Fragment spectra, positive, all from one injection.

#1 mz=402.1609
(127.039 100%) C6H7O3+
(205.071 90%) C8H13O6+
(85.029 86%) C4H5O2+
(187.060 67%) C8H11O5+
(109.029 64%) C6H5O2+
(70.065 64%)
(97.028 50%) C5H5O2+
(145.050 49%) C6H9O4+
(116.071 32%)
(84.081 23%)
(86.096 23%)
(169.050 19%) C8H9O4+
(69.034 19%) C4H5O+
(175.119 16%)
(110.072 16%)
(132.102 15%)
(137.046 14%)
(164.931 14%)
(81.034 13%) C5H5O+
(217.118 13%)
(206.075 13%)
(156.077 13%)
Annotation?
Composition C14H28NO12+; not identified further. It comes off at 0.3 min.

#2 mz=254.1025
(137.060 100%) C8H9O2+
(179.070 27%) C10H11O3+ (loss of C2H5NO2)
(76.039 15%) C2H6NO2+
(138.063 7%)
(87.044 5%) C4H7O2+
(89.060 5%) C4H9O2+
(180.073 4%)
(239.149 4%)
(244.969 3%)
(73.954 3%)
(77.931 3%)
(232.928 3%)
(77.066 3%)
(56.972 3%)
(84.081 3%)
(54.028 3%)
What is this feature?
Ion C12H16NO5+, likely [M+H]+ of C12H15NO5; structure open. Likely class: Carboxylic acids and derivatives. It comes off at 2.0 min.
Chance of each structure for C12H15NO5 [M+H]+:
  2-[3-(4-hydroxy-3-methoxyphenyl)propanoylamino]acetic acid, COc1cc(CCC(=O)NCC(=O)O)ccc1O (in silico), p=15%
  something else, p=85%

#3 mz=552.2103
(137.060 100%) C8H9O2+
(341.139 35%) C20H21O5+
(89.060 17%) C4H9O2+
(131.049 13%) C9H7O+
(359.148 12%) C20H23O6+
(163.075 11%) C10H11O2+
(342.143 9%)
(337.199 8%)
(180.952 8%)
(337.175 7%)
(131.034 7%) C5H7O4+
(266.294 7%)
(160.104 6%)
Which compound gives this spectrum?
Ion C26H34NO12+, likely [M+NH4]+ of C26H30O12; structure open. It comes off at 3.1 min.

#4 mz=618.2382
(148.004 100%) C2H7NNaO3S+
(395.256 17%)
(70.065 16%) C4H8N+
(263.139 13%)
(502.259 10%)
(86.097 9%) C5H12N+
(484.249 8%)
(396.258 8%)
(520.271 8%) C26H43NNaO6S+ (loss of H2O4S)
(91.890 5%)
(355.233 5%) C16H35O8+
(235.144 5%)
(214.156 4%)
(413.267 4%)
(196.145 4%)
(147.045 4%)
(264.143 3%)
(95.085 3%)
(520.907 3%)
(225.752 3%)
(351.288 3%)
(578.985 3%)
What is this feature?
Ion C26H45NNaO10S2+, likely [M+Na]+ of C26H45NO10S2; structure open. It comes off at 3.3 min.
Chance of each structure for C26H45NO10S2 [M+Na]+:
  CC(CCC(=O)NCCS(=O)(=O)O)C1CCC2C3C(OS(=O)(=O)O)CC4CC(O)CCC4(C)C3CC(O)C12C, p=10%
  3-Sulfocholyltaurine, CC(CCC(=O)NCCS(=O)(=O)O)C1CCC2C3C(O)CC4CC(OS(=O)(=O)O)CCC4(C)C3CC(O)C12C, p=9%
  CC(CCC(=O)NCCS(=O)(=O)O)C1CCC2C3C(OS(=O)(=O)O)C(O)C4CC(O)CCC4(C)C3CCC12C, p=6%
  something else, p=75%

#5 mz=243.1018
(243.102 100%) precursor
(121.065 26%) C8H9O+
(149.060 23%) C9H9O2+ (loss of C6H6O)
(133.065 22%) C9H9O+
(119.049 12%) C8H7O+
(107.049 9%) C7H7O+
(169.086 9%)
(91.054 9%) C7H7+
(109.065 8%) C7H9O+
(95.086 8%) C7H11+
(183.081 8%) C13H11O+ (loss of C2H4O2)
(224.794 8%)
(87.933 7%)
(145.065 7%) C10H9O+ (loss of C5H6O2)
(67.055 6%) C5H7+
(103.108 6%)
Best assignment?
Composition C15H15O3+; not identified further. It comes off at 3.5 min.

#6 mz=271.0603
(271.060 100%) precursor
(167.034 5%) C8H7O4+
(131.050 4%) C9H7O+
(153.018 3%) C7H5O4+
(215.070 2%) C13H11O3+ (loss of C2O2)
(90.977 2%)
(243.066 1%) C14H11O4+ (loss of CO)
(111.044 1%)
(185.044 1%)
(109.101 1%)
(244.070 1%)
(107.086 1%)
(194.118 1%)
(80.948 1%)
(136.887 1%)
(144.887 1%)
(140.063 1%) C11H8+•
(149.024 1%) C8H5O3+
(77.087 1%)
(78.013 1%)
What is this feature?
Composition C15H11O5+; not identified further. It comes off at 3.7 min.

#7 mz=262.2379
(262.238 100%) precursor
(214.217 33%) C13H28NO+ (loss of CH4O2)
(90.977 16%)
(80.948 15%)
(122.082 10%) C4H12NO3+
(88.076 5%) C4H10NO+
(58.066 5%) C3H8N+
(74.060 5%) C3H8NO+
(169.086 5%)
(139.076 4%)
(95.013 4%)
(56.050 4%) C3H6N+
(101.060 4%) C5H9O2+
(67.978 3%)
Best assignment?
Composition C14H32NO3+; not identified further. It comes off at 3.8 min.
Chance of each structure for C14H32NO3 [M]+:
  CCCCCCCCCC[N+](O)(CCO)CCO (in silico), p=15%
  something else, p=85%

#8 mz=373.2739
(355.263 100%) C24H35O2+ (loss of H2O)
(356.266 25%)
(90.977 16%)
(91.889 15%)
(319.242 14%) C24H31+ (loss of 3 H2O)
(199.149 13%) C15H19+
(373.274 11%) precursor
(209.133 11%)
(213.164 10%) C16H21+
(145.101 10%) C11H13+
(159.117 9%) C12H15+
(105.070 9%) C8H9+
(227.180 9%) C17H23+
(123.081 8%) C8H11O+
(119.086 8%) C9H11+
(109.101 8%) C8H13+
(107.086 7%) C8H11+
(245.153 7%) C16H21O2+
(99.044 6%) C5H7O2+
(81.070 6%) C6H9+
(300.264 6%)
(237.164 6%)
What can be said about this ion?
Composition C24H37O3+; not identified further. It comes off at 4.3 min.

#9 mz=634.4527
(89.060 100%) C4H9O2+
(133.086 54%) C6H13O3+
(71.086 31%) C5H11+
(291.233 22%) C19H31O2+
(226.952 20%)
(121.065 20%) C8H9O+
(91.889 19%)
(90.977 18%)
(158.964 16%)
(87.044 14%) C4H7O2+
(149.097 13%) C10H13O+
(85.101 11%) C6H13+
(405.768 9%)
(486.368 8%)
(491.112 8%)
(275.267 7%)
(163.112 7%) C11H15O+
(229.061 7%)
(165.092 7%) C10H13O2+
(59.041 7%)
(57.070 5%) C4H9+
What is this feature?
[M+NH4]+ of C33H60O10. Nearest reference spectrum Nonoxynol-9, CCCCCCCCCc1ccc(OCCOCCOCCOCCOCCOCCOCCOCCOCCO)cc1; the fit is partial, so an isomer is as likely. Compound class: Benzenoids > Phenol ethers. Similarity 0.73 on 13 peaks. It comes off at 5.8 min.

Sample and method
Organism: Mus musculus
Mass spectrometer: Q Exactive
Material: feces
Data set: Mono-Colonized GF Reporter Mice
MassIVE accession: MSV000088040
